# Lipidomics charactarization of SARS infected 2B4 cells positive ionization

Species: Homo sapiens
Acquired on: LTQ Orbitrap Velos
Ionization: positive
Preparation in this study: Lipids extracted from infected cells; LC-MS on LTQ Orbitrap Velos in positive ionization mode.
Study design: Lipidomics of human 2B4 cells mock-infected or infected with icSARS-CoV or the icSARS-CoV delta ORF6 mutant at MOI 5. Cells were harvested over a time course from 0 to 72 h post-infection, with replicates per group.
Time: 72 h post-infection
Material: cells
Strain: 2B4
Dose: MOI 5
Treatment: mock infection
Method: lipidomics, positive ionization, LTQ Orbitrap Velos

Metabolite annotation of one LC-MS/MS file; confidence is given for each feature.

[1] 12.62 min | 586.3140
135.080, 999 C9H11O+; 173.095, 91 C12H13O+; 191.106, 377 C12H15O2+; 285.147, 254 C18H21O3+; 325.178, 298 C21H25O3+;
419.219, 126 C27H31O4+ (loss of C9H13NO2); 475.246, 83 C30H35O5+ (loss of C6H9NO); 569.287, 299 C36H41O6+ (loss of NH3)
Ion C36H44NO6+, likely [M+NH4]+ of C36H40O6; structure open. Class: Benzene and substituted derivatives. (p = 0.98).
Structure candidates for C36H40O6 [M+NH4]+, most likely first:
CC(C)(c1ccc(O)cc1)c1ccc(OCC(O)COc2ccc(C(C)(C)c3ccc(OCC4CO4)cc3)cc2)cc1 0.56
CC1(C)c2ccc(cc2)OCC(O)COc2ccc(cc2)C(C)(C)c2ccc(cc2)OCC(O)COc2ccc1cc2 0.12
not listed 0.32

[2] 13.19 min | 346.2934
104.070, 238 C4H10NO2+; 122.081, 94 C4H12NO3+; 160.096, 47 C7H14NO3+ (loss of C12H26O); 164.091, 569 C6H14NO4+ (loss of C13H26); 225.220, 36 C15H29O+ (loss of C4H11NO3);
260.257, 56 C15H34NO2+ (loss of C4H6O2); 346.293, 999 precursor
Composition C19H40NO4+; not identified further. (p = 0.94)

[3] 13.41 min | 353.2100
133.064, 63 C9H9O+; 229.121, 87 C15H17O2+ (loss of C8H12O); 255.137, 454 C17H19O2+ (loss of C6H10O); 269.152, 33 C18H21O2+ (loss of C5H8O); 293.189, 71 C21H25O+ (loss of C2H4O2);
296.139, 108 C19H20O3+•; 297.146, 284; 311.199, 268 C21H27O2+ (loss of C2H2O); 335.198, 52 C23H27O2+ (loss of H2O); 353.209, 999 precursor
Composition C23H29O3+; not identified further. (p = 0.97)

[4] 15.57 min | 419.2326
135.080, 632 C9H11O+; 251.046, 390 C12H12O4P+ (loss of C12H24); 307.108, 999 C16H20O4P+ (loss of C8H16); 363.170, 700 C20H28O4P+ (loss of C4H8); 401.180, 64
Ion C24H36O4P+, likely [M+H]+ of C24H35O4P; structure open. (p = 0.91)

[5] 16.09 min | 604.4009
103.039, 999 C4H7O3+; 121.064, 247 C8H9O+; 133.085, 206 C6H13O3+; 147.080, 94 C10H11O+; 165.090, 149 C10H13O2+;
247.205, 197 C17H27O+; 259.168, 63 C17H23O2+; 261.220, 112 C18H29O+; 291.231, 120 C19H31O2+; 305.246, 103 C20H33O2+
Ion C31H58NO10+, likely [M+NH4]+ of C31H54O10; structure open. (p = 0.90).
Structure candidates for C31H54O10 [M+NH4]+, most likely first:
CCCCCCCCCc1ccc(OCCOCCOCCOCCOCCOCCOCCOCC(=O)O)cc1 0.52
CCC(C)CCC(CC)c1ccc(OCCOCCOCCOCCOCCOCCOCCOCC(=O)O)cc1 0.06
not listed 0.42

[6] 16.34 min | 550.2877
120.966, 643; 145.997, 57 C2H6NNaO3P+; 164.008, 713 C2H8NNaO4P+; 184.073, 77; 195.002, 46 C3H9NaO6P+;
387.288, 999 C25H39O3+ (loss of C2H7NNaO4P); 409.269, 651 C25H38NaO3+ (loss of C2H8NO4P); 507.246, 571 C25H41NaO7P+ (loss of C2H5N)
Composition C27H46NNaO7P+; not identified further. Class: Glycerophospholipids. (p = 0.96)

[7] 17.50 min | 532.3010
93.070, 171 C7H9+; 95.085, 159 C7H11+; 107.085, 132 C8H11+; 109.101, 69 C8H13+; 119.085, 75 C9H11+;
121.100, 118 C9H13+; 163.147, 86 C12H19+; 332.292, 77 C22H38NO+; 347.253, 68; 391.282, 999 C24H39O4+ (loss of C2H8NO4P)
Composition C26H47NO8P+; not identified further. (p = 0.97)

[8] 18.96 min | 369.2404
257.116, 76 C16H17O3+ (loss of C8H16); 257.189, 168 C18H25O+ (loss of C6H8O2); 259.168, 272 C17H23O2+ (loss of C7H10O); 285.147, 85 C18H21O3+ (loss of C6H12); 285.184, 55 C19H25O2+ (loss of C5H8O);
313.177, 264 C20H25O3+ (loss of C4H8); 327.077, 76; 341.210, 43 C22H29O3+ (loss of C2H4); 351.230, 95 C24H31O2+ (loss of H2O); 369.241, 999 precursor
Composition C24H33O3+; not identified further. (p = 0.95)

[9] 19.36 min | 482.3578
104.107, 999 C5H14NO+; 184.072, 196 C5H15NO4P+; 482.357, 309 precursor
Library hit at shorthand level: LPC O-16:0 | C24H52NO6P | [M+H]+. Alternative with the same formula: PC O-16:0.

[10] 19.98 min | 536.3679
104.107, 497 C5H14NO+; 184.073, 999 C5H15NO4P+; 299.060, 57; 518.358, 108 C27H53NO6P+ (loss of H2O); 520.916, 112;
536.369, 106 precursor
lysophosphatidylcholine; LPC 19:1; C27H54NO7P; [M+H]+.

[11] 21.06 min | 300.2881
90.091, 219 C4H12NO+; 244.263, 343 C15H34NO+ (loss of C3H4O); 252.267, 101 C17H34N+ (loss of CH4O2); 254.283, 53 C17H36N+ (loss of CH2O2); 264.268, 61 C18H34N+ (loss of 2 H2O);
272.294, 999 C17H38NO+ (loss of CO); 282.278, 873 C18H36NO+ (loss of H2O); 300.292, 593 precursor
Ion C18H38NO2+, likely [M+H]+ of C18H37NO2; structure open. (p = 0.99)

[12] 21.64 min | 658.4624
149.059, 43 C9H9O2+; 163.111, 50 C11H15O+; 219.173, 124 C15H23O+; 251.127, 999 C14H19O4+; 307.189, 859 C18H27O4+;
363.251, 102 C22H35O4+; 399.178, 205; 455.240, 99; 511.303, 93
Ion C39H64NO7+, likely [M+NH4]+ of C39H60O7; structure open. (p = 0.91).
Structure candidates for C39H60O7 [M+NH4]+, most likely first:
CC(CO)(COC(=O)CCc1cc(C(C)(C)C)c(O)c(C(C)(C)C)c1)COC(=O)CCc1cc(C(C)(C)C)c(O)c(C(C)(C)C)c1 (in silico) 0.16
not listed 0.84

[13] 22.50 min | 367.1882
325.178, 999 C21H25O3+ (loss of C2H2O); 349.214, 112; 367.190, 307 precursor
Best ion formula, uncertain: C23H27O4+. (p = 0.79)

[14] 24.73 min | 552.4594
184.073, 52; 298.309, 999 C19H40NO+; 316.320, 149 C19H42NO2+; 552.461, 187 precursor
C33H62NO5+ fits the precursor and fragments; [M+H]+ of C33H61NO5. Structure not assigned.

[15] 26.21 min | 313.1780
95.085, 41 C7H11+; 201.053, 154 C12H9O3+ (loss of C8H16); 257.116, 778 C16H17O3+ (loss of C4H8); 313.178, 999 precursor
Composition C20H25O3+; not identified further. (p = 1.00)

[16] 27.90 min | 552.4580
104.107, 13 C5H14NO+; 195.137, 65 C12H19O2+; 225.111, 15 C12H17O4+; 270.278, 23 C17H36NO+; 281.173, 30 C16H25O4+;
298.309, 207 C19H40NO+; 324.215, 27 C18H30NO4+; 342.226, 95 C18H32NO5+; 534.449, 150 C33H60NO4+ (loss of H2O); 552.460, 999 precursor
Formula only (level 4): C33H61NO5, [M+H]+.

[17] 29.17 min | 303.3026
95.085, 77 C7H11+; 107.085, 46 C8H11+ (loss of C14H28); 109.101, 64 C8H13+ (loss of C14H26); 121.101, 135 C9H13+ (loss of C13H26); 123.116, 44 C9H15+ (loss of C13H24);
135.116, 199 C10H15+ (loss of C12H24); 149.132, 154 C11H17+ (loss of C11H22); 163.147, 92 C12H19+ (loss of C10H20); 177.163, 62 C13H21+ (loss of C9H18); 303.303, 999 precursor
Composition C22H39+; not identified further. (p = 1.00).
Structure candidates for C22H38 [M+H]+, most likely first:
CCC=CCC=CCC=CCC=CCCCCCCCCC (in silico) 0.11
not listed 0.89

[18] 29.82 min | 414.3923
171.137, 885 C10H19O2+; 270.278, 999 C17H36NO+ (loss of C8H16O2); 414.392, 781 precursor
Composition C25H52NO3+; not identified further. (p = 0.97)

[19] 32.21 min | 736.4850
95.085, 43 C7H11+; 121.100, 45 C9H13+; 184.072, 999 C5H15NO4P+; 185.076, 49; 311.256, 258 C19H35O3+;
595.468, 136 C39H63O4+ (loss of C2H8NO4P)
Composition C41H71NO8P+; not identified further. (p = 1.00)

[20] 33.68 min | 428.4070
185.153, 999 C11H21O2+; 270.278, 732 C17H36NO+ (loss of C9H18O2); 428.408, 306 precursor
Best ion formula, uncertain: C26H54NO3+. (p = 0.59)
